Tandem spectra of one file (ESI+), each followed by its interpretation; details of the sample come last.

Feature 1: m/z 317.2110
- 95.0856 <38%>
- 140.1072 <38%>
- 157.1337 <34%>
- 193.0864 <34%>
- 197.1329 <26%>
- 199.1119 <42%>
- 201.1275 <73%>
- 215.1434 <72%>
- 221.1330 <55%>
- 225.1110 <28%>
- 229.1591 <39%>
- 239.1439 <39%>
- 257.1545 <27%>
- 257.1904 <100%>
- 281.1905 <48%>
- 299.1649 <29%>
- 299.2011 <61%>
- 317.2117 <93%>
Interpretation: Composition C20H29O3+; not identified further. Estimated probability 1.00. Retention 480 s.
Annotated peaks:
  95.0856 C7H11+
  193.0864 C11H13O3+
  197.1329 C15H17+
  199.1119 C14H15O+
  201.1275 C14H17O+
  215.1434 C15H19O+
  221.1330 C17H17+ (loss of C3H12O3)
  229.1591 C16H21O+ (loss of C4H8O2)
  239.1439 C17H19O+ (loss of C3H10O2)
  257.1545 C17H21O2+ (loss of C3H8O)
  257.1904 C18H25O+ (loss of C2H4O2)
  281.1905 C20H25O+ (loss of 2 H2O)
  299.2011 C20H27O2+ (loss of H2O)
  317.2117 C20H29O3+ precursor

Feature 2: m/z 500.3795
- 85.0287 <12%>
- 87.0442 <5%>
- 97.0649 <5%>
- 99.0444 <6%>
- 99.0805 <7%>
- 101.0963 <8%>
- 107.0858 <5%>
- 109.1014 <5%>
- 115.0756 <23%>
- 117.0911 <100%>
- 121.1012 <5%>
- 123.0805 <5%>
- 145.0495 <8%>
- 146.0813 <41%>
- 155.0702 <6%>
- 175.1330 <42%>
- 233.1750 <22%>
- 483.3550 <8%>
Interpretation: Composition C24H54NO9+; not identified further. Estimated probability 0.99. Retention 482 s.
Annotated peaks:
  85.0287 C4H5O2+
  87.0442 C4H7O2+
  97.0649 C6H9O+
  99.0444 C5H7O2+
  99.0805 C6H11O+
  101.0963 C6H13O+
  107.0858 C8H11+
  109.1014 C8H13+
  115.0756 C6H11O2+
  117.0911 C6H13O2+
  121.1012 C9H13+
  123.0805 C8H11O+
  145.0495 C6H9O4+
  155.0702 C8H11O3+
  175.1330 C9H19O3+
  233.1750 C12H25O4+
  483.3550 C24H51O9+ (loss of NH3)

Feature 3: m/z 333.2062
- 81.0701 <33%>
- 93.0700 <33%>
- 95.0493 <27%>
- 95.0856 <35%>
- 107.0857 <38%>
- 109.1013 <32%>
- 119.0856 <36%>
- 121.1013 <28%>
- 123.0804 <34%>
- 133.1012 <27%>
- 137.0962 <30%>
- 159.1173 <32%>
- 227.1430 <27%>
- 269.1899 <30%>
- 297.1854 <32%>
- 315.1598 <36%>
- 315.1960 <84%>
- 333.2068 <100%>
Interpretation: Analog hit: 3,8,12,16-tetramethyl-7,18-dioxatricyclo[13.3.0.06,8]octadeca-2,11,15-trien-17-one | CC1=CCCC2(C)OC2CCC(C)=CC2OC(=O)C(C)=C2CC1 | [M+H]+ | delta +15.9949 | +O. Likely C20H28O4, observed as [M+H]+. The scaffold is a hypothesis. Retention 483 s.
Annotated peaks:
  81.0701 C6H9+
  93.0700 C7H9+
  95.0856 C7H11+
  107.0857 C8H11+
  109.1013 C8H13+
  119.0856 C9H11+
  121.1013 C9H13+
  123.0804 C8H11O+
  133.1012 C10H13+
  137.0962 C9H13O+
  159.1173 C12H15+
  227.1430 C16H19O+
  269.1899 C19H25O+ (loss of CH2O2 + H2O)
  297.1854 C20H25O2+ (loss of 2 H2O)
  315.1960 C20H27O3+ (loss of H2O)
  333.2068 C20H29O4+ precursor

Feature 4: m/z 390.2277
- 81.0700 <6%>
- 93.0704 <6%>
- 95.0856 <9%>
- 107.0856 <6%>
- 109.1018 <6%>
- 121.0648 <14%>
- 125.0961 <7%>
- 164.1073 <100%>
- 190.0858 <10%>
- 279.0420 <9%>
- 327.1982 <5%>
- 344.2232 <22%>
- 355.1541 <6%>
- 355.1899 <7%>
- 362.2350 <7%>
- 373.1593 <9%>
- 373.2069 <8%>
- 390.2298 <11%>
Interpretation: Composition C22H32NO5+; not identified further. Estimated probability 0.99. Retention 484 s.
Annotated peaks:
  81.0700 C6H9+
  93.0704 C7H9+
  95.0856 C7H11+
  107.0856 C8H11+
  109.1018 C8H13+
  121.0648 C8H9O+
  125.0961 C8H13O+
  164.1073 C10H14NO+
  190.0858 C11H12NO2+
  344.2232 C21H30NO3+ (loss of CH2O2)
  355.1899 C22H27O4+ (loss of H2O + NH3)
  390.2298 C22H32NO5+ precursor

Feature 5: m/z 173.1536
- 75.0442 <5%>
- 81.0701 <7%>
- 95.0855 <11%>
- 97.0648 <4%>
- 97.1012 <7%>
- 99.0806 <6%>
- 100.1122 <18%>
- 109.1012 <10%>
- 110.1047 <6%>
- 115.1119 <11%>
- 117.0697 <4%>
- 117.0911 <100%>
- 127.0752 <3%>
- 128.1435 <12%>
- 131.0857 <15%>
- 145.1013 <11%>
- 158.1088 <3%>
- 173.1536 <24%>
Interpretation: Ion C10H21O2+, likely [M+H]+ of C10H20O2; structure open. Estimated probability 0.94. Retention 494 s.
Annotated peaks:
  75.0442 C3H7O2+ (loss of C7H14)
  81.0701 C6H9+ (loss of C4H12O2)
  95.0855 C7H11+ (loss of C3H10O2)
  97.1012 C7H13+ (loss of C3H8O2)
  99.0806 C6H11O+ (loss of C4H10O)
  109.1012 C8H13+ (loss of C2H8O2)
  115.1119 C7H15O+ (loss of C3H6O)
  117.0911 C6H13O2+ (loss of C4H8)
  173.1536 C10H21O2+ precursor

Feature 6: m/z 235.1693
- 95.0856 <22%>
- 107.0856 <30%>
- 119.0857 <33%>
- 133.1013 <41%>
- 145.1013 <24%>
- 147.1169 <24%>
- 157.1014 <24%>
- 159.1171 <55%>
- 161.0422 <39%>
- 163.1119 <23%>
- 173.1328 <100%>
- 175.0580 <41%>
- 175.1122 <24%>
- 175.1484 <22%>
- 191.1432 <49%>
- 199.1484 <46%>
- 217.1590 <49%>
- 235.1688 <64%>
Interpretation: Composition C15H23O2+; not identified further. Estimated probability 1.00. Retention 495 s.
Annotated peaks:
  95.0856 C7H11+
  107.0856 C8H11+
  119.0857 C9H11+
  133.1013 C10H13+
  145.1013 C11H13+ (loss of C4H10O2)
  147.1169 C11H15+ (loss of C4H8O2)
  157.1014 C12H13+ (loss of C3H10O2)
  159.1171 C12H15+ (loss of C3H8O2)
  163.1119 C11H15O+ (loss of C4H8O)
  173.1328 C13H17+ (loss of C2H6O2)
  175.1122 C12H15O+ (loss of C3H8O)
  175.1484 C13H19+ (loss of C2H4O2)
  191.1432 C13H19O+ (loss of C2H4O)
  199.1484 C15H19+ (loss of 2 H2O)
  217.1590 C15H21O+ (loss of H2O)
  235.1688 C15H23O2+ precursor

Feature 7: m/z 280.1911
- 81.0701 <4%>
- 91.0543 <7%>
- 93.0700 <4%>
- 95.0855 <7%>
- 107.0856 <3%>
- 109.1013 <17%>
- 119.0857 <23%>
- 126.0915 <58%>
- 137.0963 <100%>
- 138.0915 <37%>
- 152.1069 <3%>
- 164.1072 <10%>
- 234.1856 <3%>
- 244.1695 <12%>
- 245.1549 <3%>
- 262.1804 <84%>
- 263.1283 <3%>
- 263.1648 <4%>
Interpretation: Composition C16H26NO3+; not identified further. Estimated probability 0.99. Retention 505 s.
Annotated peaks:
  91.0543 C7H7+
  93.0700 C7H9+
  95.0855 C7H11+
  109.1013 C8H13+
  119.0857 C9H11+
  126.0915 C7H12NO+
  137.0963 C9H13O+
  138.0915 C8H12NO+
  164.1072 C10H14NO+
  244.1695 C16H22NO+ (loss of 2 H2O)
  262.1804 C16H24NO2+ (loss of H2O)
  263.1648 C16H23O3+ (loss of NH3)

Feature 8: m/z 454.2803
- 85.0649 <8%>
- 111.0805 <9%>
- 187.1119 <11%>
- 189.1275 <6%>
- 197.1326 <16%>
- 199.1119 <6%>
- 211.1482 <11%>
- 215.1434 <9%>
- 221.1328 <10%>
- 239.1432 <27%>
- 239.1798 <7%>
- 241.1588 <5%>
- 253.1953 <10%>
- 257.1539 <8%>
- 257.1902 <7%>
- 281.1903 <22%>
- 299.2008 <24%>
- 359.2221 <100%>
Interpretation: Ion C24H40NO7+, likely [M+NH4]+ of C24H36O7; structure open. Estimated probability 0.99. Retention 508 s.
Annotated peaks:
  85.0649 C5H9O+
  111.0805 C7H11O+
  187.1119 C13H15O+
  189.1275 C13H17O+
  197.1326 C15H17+
  199.1119 C14H15O+
  211.1482 C16H19+
  215.1434 C15H19O+
  221.1328 C17H17+
  239.1432 C17H19O+
  239.1798 C18H23+
  241.1588 C17H21O+
  257.1902 C18H25O+
  359.2221 C22H31O4+ (loss of C2H9NO3)

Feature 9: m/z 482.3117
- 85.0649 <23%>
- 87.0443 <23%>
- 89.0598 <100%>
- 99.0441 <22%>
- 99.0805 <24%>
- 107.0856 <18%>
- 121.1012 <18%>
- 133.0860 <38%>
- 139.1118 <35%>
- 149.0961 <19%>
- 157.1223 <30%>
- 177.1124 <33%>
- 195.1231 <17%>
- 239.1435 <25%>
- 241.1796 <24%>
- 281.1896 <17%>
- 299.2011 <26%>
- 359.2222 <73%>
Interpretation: Ion C26H44NO7+, likely [M+NH4]+ of C26H40O7; structure open. Estimated probability 0.99. Retention 509 s.
Annotated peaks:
  85.0649 C5H9O+
  87.0443 C4H7O2+
  99.0441 C5H7O2+
  99.0805 C6H11O+
  107.0856 C8H11+
  121.1012 C9H13+
  139.1118 C9H15O+
  149.0961 C10H13O+
  157.1223 C9H17O2+
  195.1231 C8H19O5+
  239.1435 C17H19O+
  241.1796 C14H25O3+

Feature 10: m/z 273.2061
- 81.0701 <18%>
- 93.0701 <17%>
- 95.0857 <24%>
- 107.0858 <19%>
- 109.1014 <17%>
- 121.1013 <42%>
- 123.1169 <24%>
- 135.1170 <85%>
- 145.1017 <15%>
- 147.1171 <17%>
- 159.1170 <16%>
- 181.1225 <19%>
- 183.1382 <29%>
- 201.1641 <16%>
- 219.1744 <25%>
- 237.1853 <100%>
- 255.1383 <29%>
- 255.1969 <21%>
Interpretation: Ion C15H29O4+, likely [M+H]+ of C15H28O4; structure open. Estimated probability 0.91. Retention 510 s.
Annotated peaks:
  81.0701 C6H9+
  93.0701 C7H9+
  95.0857 C7H11+
  107.0858 C8H11+
  109.1014 C8H13+
  121.1013 C9H13+
  123.1169 C9H15+
  135.1170 C10H15+
  145.1017 C11H13+
  147.1171 C11H15+
  159.1170 C12H15+
  183.1382 C11H19O2+ (loss of C4H10O2)
  201.1641 C15H21+ (loss of H8O4)
  219.1744 C15H23O+ (loss of 3 H2O)
  237.1853 C15H25O2+ (loss of 2 H2O)

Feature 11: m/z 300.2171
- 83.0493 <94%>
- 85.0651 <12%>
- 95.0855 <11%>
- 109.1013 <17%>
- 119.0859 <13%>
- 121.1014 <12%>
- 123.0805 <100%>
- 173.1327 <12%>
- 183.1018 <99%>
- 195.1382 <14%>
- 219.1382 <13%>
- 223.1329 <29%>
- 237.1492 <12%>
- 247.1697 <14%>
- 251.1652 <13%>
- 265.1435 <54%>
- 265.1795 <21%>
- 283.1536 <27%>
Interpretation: Ion C16H30NO4+, likely [M+NH4]+ of C16H26O4; structure open. Estimated probability 0.96. Retention 515 s.
Annotated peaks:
  83.0493 C5H7O+
  85.0651 C5H9O+
  95.0855 C7H11+
  109.1013 C8H13+
  119.0859 C9H11+
  121.1014 C9H13+
  123.0805 C8H11O+
  173.1327 C13H17+
  183.1018 C10H15O3+
  195.1382 C12H19O2+
  219.1382 C14H19O2+ (loss of C2H11NO2)
  223.1329 C13H19O3+ (loss of C3H11NO)
  237.1492 C14H21O3+ (loss of C2H9NO)
  247.1697 C16H23O2+ (loss of 2 H2O + NH3)
  251.1652 C15H23O3+ (loss of CH7NO)
  265.1795 C16H25O3+ (loss of H2O + NH3)

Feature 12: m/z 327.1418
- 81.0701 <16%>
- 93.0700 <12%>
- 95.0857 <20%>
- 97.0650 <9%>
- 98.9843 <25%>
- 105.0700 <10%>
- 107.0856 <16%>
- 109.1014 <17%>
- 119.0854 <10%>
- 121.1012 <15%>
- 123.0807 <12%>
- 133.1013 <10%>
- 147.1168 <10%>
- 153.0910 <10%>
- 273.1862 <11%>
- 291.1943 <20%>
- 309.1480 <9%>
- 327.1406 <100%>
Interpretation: Ion C14H24NaO7+, likely [M+Na]+ of C14H24O7; structure open. Class: Carboxylic acids and derivatives. Another ion of the same compound would help confirm this. Estimated probability 0.91. Retention 525 s.
Annotated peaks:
  81.0701 C6H9+
  93.0700 C7H9+
  95.0857 C7H11+
  97.0650 C6H9O+
  105.0700 C8H9+
  107.0856 C8H11+
  109.1014 C8H13+
  119.0854 C9H11+
  121.1012 C9H13+
  123.0807 C8H11O+
  133.1013 C10H13+
  147.1168 C11H15+
  153.0910 C9H13O2+
  327.1406 C14H24NaO7+ precursor

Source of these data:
Source given for the study: environmental samples
MS platform: Q Exactive
Study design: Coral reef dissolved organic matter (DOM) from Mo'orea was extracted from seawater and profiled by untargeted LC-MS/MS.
Setting: coral reef, Mo'orea
Method: Q Exactive LC-MS/MS, PPL extract
Material: seawater DOM (PPL extract)
Title: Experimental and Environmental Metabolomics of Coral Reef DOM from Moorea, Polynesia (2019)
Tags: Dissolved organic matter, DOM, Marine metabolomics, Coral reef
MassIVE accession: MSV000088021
